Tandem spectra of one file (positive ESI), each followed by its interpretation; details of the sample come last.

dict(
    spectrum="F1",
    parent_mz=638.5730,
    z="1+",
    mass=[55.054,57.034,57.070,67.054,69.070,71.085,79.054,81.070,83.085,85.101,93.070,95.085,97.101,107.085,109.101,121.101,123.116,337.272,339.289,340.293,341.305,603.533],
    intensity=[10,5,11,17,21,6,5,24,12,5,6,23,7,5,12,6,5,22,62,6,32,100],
    ann=["C4H7+","C3H5O+","C4H9+","C5H7+","C5H9+","C5H11+","C6H7+","C6H9+","C6H11+","C6H13+","C7H9+","C7H11+","C7H13+","C8H11+","C8H13+","","","C21H37O3+","C21H39O3+","","C21H41O3+","C39H71O4+"]
)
Fragments are those of a diacylglycerol. Mass fits DG 36:2, C39H72O5, as [M+NH4]+. Elutes at 12.4 min. CE 32.

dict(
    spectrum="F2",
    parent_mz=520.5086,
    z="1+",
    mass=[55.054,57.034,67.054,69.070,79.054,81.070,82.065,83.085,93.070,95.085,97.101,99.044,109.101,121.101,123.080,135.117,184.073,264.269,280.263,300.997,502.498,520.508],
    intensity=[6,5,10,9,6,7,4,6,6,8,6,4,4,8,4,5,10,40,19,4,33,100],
    ann=["C4H7+","C3H5O+","C5H7+","C5H9+","C6H7+","C6H9+","C5H8N+","C6H11+","C7H9+","C7H11+","C7H13+","C5H7O2+","C8H13+","","","C10H15+","","C18H34N+","C18H34NO+","","C34H64NO+","C34H66NO2+ precursor"]
)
Level 3: Cer 18:1;O2/16:0 | C34H67NO3 | [M+H-H2O]+. Elutes at 12.5 min. CE 32.

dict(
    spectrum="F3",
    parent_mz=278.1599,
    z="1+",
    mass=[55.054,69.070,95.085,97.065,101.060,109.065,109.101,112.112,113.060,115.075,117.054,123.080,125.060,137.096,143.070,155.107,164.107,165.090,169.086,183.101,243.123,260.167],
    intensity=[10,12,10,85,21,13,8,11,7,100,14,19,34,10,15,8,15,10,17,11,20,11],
    ann=["C4H7+","C5H9+","C7H11+","C6H9O+","C5H9O2+","C7H9O+","C8H13+","","C6H9O2+","C6H11O2+","C5H9O3+","","C7H9O2+","C9H13O+","C7H11O3+","C9H15O2+","C10H14NO+","C10H13O2+","C9H13O3+","C10H15O3+","C12H19O5+",""]
)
C12H24NO6+; most likely C12H20O6 as [M+NH4]+. No structure assigned. Elutes at 12.7 min. CE 32.

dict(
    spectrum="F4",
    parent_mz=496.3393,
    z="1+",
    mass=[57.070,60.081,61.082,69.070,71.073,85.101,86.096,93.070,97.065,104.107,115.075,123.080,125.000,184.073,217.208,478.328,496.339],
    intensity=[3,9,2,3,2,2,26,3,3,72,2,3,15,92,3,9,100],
    ann=["","C3H10N+","","","","","C5H12N+","","","C5H14NO+","","","C2H6O4P+","C5H15NO4P+","","C24H49NO6P+","C24H51NO7P+ precursor"]
)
[M+H]+ of LPC 16:0, C24H50NO7P (rule-based lipid annotation). The spectrum gives chain length, not branching or attachment site. Elutes at 12.7 min. CE 32.

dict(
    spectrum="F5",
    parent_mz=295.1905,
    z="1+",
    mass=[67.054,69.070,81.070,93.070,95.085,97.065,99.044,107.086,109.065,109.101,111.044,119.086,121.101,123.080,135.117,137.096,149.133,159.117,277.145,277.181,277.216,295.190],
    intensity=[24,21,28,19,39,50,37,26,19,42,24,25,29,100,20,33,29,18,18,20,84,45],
    ann=["C5H7+","C5H9+","C6H9+","C7H9+","C7H11+","C6H9O+","C5H7O2+","C8H11+","C7H9O+","C8H13+","C6H7O2+","C9H11+","","","C10H15+","C9H13O+","C11H17+","C12H15+","","C17H25O3+","","C17H27O4+ precursor"]
)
Ion formula C17H27O4+; adduct and structure open. Elutes at 13.6 min. CE 32.

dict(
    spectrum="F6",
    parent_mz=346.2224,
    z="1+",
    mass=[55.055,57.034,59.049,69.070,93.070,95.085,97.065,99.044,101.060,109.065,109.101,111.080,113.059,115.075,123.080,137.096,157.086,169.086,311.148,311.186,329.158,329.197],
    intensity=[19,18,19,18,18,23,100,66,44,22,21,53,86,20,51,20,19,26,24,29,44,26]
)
No confident match or formula. Elutes at 13.6 min. CE 32.

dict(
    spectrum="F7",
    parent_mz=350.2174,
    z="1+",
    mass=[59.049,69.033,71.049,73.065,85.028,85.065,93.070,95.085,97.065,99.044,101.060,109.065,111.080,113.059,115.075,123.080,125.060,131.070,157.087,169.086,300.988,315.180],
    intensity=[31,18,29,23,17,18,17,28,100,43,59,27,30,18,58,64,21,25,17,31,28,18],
    ann=["C3H7O+","C4H5O+","C4H7O+","C4H9O+","C4H5O2+","C5H9O+","C7H9+","C7H11+","C6H9O+","C5H7O2+","C5H9O2+","C7H9O+","C7H11O+","C6H9O2+","C6H11O2+","","C7H9O2+","C6H11O3+","","C9H13O3+","","C16H27O6+"]
)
C16H32NO7+; most likely C16H28O7 as [M+NH4]+. No structure assigned. Elutes at 13.8 min. CE 32.
Ranked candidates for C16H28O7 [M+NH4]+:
C=CC(OCOC)C(O)C1OC(C)(C)OC1C1COC(C)(C)O1, p=4%
CC(C)(O)CC1(O)C(C2COC(C)(C)O2)OC2OC(C)(C)OC21, p=3%
COCOC1CCOC1C1OC(C)(C)OC1C1COC(C)(C)O1, p=3%
not listed, p=90%

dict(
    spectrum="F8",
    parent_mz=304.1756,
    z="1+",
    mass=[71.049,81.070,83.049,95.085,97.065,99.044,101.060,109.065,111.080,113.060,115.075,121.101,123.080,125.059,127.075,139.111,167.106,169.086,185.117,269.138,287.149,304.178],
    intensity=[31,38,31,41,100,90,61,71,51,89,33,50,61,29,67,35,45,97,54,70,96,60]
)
No annotation. Elutes at 14.0 min. CE 32.

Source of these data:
Species: Mus musculus
Instrument: Thermo Q Exactive HF hybrid Orbitrap
Medium: standard chow diet
Material: liver
Data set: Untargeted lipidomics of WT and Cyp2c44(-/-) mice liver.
